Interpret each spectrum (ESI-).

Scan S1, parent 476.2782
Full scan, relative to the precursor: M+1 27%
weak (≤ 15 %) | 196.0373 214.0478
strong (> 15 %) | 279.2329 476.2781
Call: Likely formula C23H44NO7P ([M-H]-, ion C23H43NO7P-). Class: Glycerophospholipids. Estimated probability 1.00. Observed at 2.0 min. Energy setting: 21.5.
Peak assignments: 476.2781 C23H43NO7P- precursor | 279.2329 C18H31O2- (C5H12NO5P lost)

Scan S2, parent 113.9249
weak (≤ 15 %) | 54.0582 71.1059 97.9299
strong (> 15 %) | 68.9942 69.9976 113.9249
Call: Unassigned. Observed at 5.6 min. Energy setting: 21.5.

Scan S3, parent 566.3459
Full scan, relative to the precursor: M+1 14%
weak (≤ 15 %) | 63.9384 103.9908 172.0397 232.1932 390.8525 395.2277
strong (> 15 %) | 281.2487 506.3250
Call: LPC 18:1, C26H52NO7P, [M+HCOO]-; lysophosphatidylcholine by its class-specific fragments. Observed at 2.7 min. Energy setting: 21.5.
Peak assignments: 506.3250 C25H49NO7P- (C2H4O2 lost) | 281.2487 C18H33O2- | 172.0397 C10H6NO2-

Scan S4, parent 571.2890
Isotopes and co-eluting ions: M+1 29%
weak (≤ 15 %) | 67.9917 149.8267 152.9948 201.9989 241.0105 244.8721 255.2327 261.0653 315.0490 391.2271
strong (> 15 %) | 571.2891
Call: Lipid: LPI 16:0 (C25H49O12P, [M-H]-). Observed at 2.3 min. Energy setting: 21.5.
Peak assignments: 571.2891 C25H48O12P- precursor | 315.0490 C9H16O10P- | 255.2327 C16H31O2-

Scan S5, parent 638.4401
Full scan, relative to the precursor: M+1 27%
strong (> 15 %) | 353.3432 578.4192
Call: Level 3: LPC 23:0 | C31H64NO7P | [M+HCOO]-. Observed at 9.4 min. Energy setting: 21.5.
Peak assignments: 578.4192 C30H61NO7P- (C2H4O2 lost) | 353.3432 C23H45O2-

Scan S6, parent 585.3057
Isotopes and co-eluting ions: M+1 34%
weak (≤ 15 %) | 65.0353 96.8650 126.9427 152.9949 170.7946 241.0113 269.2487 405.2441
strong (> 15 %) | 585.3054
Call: Lipid: LPI 17:0 (C26H51O12P, [M-H]-). Branching and the place of the chain on the backbone are not determined. Observed at 2.6 min. Energy setting: 21.5.
Peak assignments: 585.3054 C26H50O12P- precursor | 269.2487 C17H33O2- | 241.0113 C6H10O8P- | 152.9949 C3H6O5P-

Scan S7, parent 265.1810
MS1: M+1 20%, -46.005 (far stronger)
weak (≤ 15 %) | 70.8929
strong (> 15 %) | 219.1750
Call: Ion formula C16H25O3-; adduct and structure open. Estimated probability 0.99. Observed at 3.2 min. Energy setting: 21.5.
Peak assignments: 219.1750 C15H23O- (CH2O2 lost)

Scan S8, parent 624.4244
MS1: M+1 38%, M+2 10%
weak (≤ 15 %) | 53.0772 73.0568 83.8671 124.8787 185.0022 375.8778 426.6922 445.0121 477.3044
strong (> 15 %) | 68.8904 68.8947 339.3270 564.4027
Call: lysophosphatidylcholine; LPC 22:0; C30H62NO7P; [M+HCOO]-. Observed at 8.6 min. Energy setting: 21.5.
Peak assignments: 564.4027 C29H59NO7P- (C2H4O2 lost) | 339.3270 C22H43O2-

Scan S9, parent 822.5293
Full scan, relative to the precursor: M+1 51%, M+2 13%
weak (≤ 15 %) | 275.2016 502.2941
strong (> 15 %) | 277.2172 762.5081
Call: [M+HCOO]- of PC 18:3_18:3, C44H76NO8P (rule-based lipid annotation). Observed at 9.4 min. Energy setting: 21.5.
Peak assignments: 762.5081 C43H73NO8P- (C2H4O2 lost) | 502.2941 C25H45NO7P- | 277.2172 C18H29O2-

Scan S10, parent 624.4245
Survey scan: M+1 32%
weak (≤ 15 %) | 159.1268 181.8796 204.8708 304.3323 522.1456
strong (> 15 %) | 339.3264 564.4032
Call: lysophosphatidylcholine; LPC 22:0; C30H62NO7P; [M+HCOO]-. Observed at 8.2 min. Energy setting: 21.5.
Peak assignments: 564.4032 C29H59NO7P- (C2H4O2 lost) | 339.3264 C22H43O2-

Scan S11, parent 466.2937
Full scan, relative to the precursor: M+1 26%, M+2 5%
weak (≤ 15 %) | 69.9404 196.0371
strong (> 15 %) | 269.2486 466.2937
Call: Level 3: LPE 17:0 | C22H46NO7P | [M-H]-. Observed at 3.3 min. Energy setting: 21.5.
Peak assignments: 466.2937 C22H45NO7P- precursor | 269.2486 C17H33O2- (C5H12NO5P lost) | 196.0371 C5H11NO5P-

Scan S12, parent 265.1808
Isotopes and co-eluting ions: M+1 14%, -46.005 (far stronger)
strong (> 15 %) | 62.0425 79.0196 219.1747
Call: Ion formula C16H25O3-; adduct and structure open. Estimated probability 0.98. Observed at 3.7 min. Energy setting: 21.5.
Peak assignments: 219.1747 C15H23O- (CH2O2 lost) | 79.0196 C5H3O- (C11H22O2 lost)

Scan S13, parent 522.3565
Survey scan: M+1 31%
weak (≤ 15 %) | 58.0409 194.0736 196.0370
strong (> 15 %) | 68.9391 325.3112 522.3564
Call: Fragments are those of a lysophosphatidylethanolamine. Mass fits LPE 21:0, C26H54NO7P, as [M-H]-. Observed at 7.7 min. Energy setting: 21.5.
Peak assignments: 522.3564 C26H53NO7P- precursor | 325.3112 C21H41O2- (C5H12NO5P lost) | 196.0370 C5H11NO5P-

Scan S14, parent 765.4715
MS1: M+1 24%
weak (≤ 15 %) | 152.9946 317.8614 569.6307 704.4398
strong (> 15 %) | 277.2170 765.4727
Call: PG 18:3_18:3, C42H71O10P, [M-H]-; phosphatidylglycerol (or its isomer BMP) by its class-specific fragments. Observed at 9.1 min. Energy setting: 21.5.
Peak assignments: 765.4727 C42H70O10P- precursor | 277.2170 C18H29O2-

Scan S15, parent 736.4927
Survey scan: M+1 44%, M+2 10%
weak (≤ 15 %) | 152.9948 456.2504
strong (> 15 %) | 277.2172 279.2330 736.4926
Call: Likely formula C41H72NO8P ([M-H]-, ion C41H71NO8P-). Class: Glycerophospholipids. Estimated probability 0.99. Observed at 8.8 min. Energy setting: 21.5.
Peak assignments: 736.4926 C41H71NO8P- precursor | 279.2330 C18H31O2- | 277.2172 C18H29O2- | 152.9948 C3H6O5P-

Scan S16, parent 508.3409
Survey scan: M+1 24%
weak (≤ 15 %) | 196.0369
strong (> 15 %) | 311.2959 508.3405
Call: LPE 20:0, C25H52NO7P, [M-H]-; lysophosphatidylethanolamine by its class-specific fragments. Observed at 6.6 min. Energy setting: 21.5.
Peak assignments: 508.3405 C25H51NO7P- precursor | 311.2959 C20H39O2- (C5H12NO5P lost)

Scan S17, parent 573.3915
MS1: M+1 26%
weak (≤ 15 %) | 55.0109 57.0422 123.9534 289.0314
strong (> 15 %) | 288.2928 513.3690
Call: Not annotated. Observed at 2.2 min. Energy setting: 21.5.

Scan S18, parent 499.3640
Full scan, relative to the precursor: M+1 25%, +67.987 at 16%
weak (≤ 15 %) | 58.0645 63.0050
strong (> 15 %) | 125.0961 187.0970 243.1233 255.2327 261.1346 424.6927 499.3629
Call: Ion formula C28H51O7-; adduct and structure open. Class: Glycerolipids. Estimated probability 1.00. Observed at 6.5 min. Energy setting: 21.5.
Peak assignments: 499.3629 C28H51O7- precursor | 261.1346 C12H21O6- | 255.2327 C16H31O2- | 243.1233 C12H19O5- | 187.0970 C9H15O4-

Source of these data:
Organism or sample type: Solanum lycopersicum
Instrument: Thermo Q Exactive Plus Orbitrap
Treatment: control (no waterlogging)
Strain: Moneymaker
Extract: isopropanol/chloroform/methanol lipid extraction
Material: roots
Method: C30 reversed phase, negative mode
Sample: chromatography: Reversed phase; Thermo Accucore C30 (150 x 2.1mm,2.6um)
Dataset: Hypoxia-driven dynamics of tomato root lipidome
Accession: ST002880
